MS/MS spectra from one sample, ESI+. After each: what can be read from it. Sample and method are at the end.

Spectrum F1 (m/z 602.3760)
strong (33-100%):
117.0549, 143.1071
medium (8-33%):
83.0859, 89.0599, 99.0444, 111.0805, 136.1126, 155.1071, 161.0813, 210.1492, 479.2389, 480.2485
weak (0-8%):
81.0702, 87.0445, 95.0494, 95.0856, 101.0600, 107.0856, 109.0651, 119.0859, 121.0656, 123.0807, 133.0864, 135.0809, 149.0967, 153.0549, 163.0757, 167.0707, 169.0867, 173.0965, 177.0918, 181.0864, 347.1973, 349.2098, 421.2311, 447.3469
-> Ion formula C27H56NO13+; adduct and structure open. Estimated probability 0.92. Retention time: 8.2 min.

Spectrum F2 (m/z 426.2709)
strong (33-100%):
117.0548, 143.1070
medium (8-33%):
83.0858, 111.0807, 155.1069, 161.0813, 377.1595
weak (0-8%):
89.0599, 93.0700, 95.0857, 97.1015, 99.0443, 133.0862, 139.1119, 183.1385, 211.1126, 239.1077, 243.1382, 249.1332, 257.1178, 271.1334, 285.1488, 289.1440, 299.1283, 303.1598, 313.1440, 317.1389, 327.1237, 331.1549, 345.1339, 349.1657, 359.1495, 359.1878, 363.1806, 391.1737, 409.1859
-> C19H40NO9+; most likely C19H36O9 as [M+NH4]+. No structure assigned. Estimated probability 0.94. Retention time: 8.2 min.
Ranked candidates for C19H36O9 [M+NH4]+: COC(=O)CCCCCCOCCOCCOCCOCCOCC(=O)OC (in silico), p=0.11; none of these, p=0.89

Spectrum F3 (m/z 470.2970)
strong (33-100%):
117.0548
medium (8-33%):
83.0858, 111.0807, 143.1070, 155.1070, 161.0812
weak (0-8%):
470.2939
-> C21H44NO10+; most likely C21H40O10 as [M+NH4]+. No structure assigned. Estimated probability 0.99. Retention time: 8.2 min.
Ranked candidates for C21H40O10 [M+NH4]+: COC(=O)CCCCCCOCCOCCOCCOCCOCCOCC(=O)OC (in silico), p=0.10; none of these, p=0.90

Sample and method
Source given for the study: environmental samples
MS platform: Q Exactive
Preparation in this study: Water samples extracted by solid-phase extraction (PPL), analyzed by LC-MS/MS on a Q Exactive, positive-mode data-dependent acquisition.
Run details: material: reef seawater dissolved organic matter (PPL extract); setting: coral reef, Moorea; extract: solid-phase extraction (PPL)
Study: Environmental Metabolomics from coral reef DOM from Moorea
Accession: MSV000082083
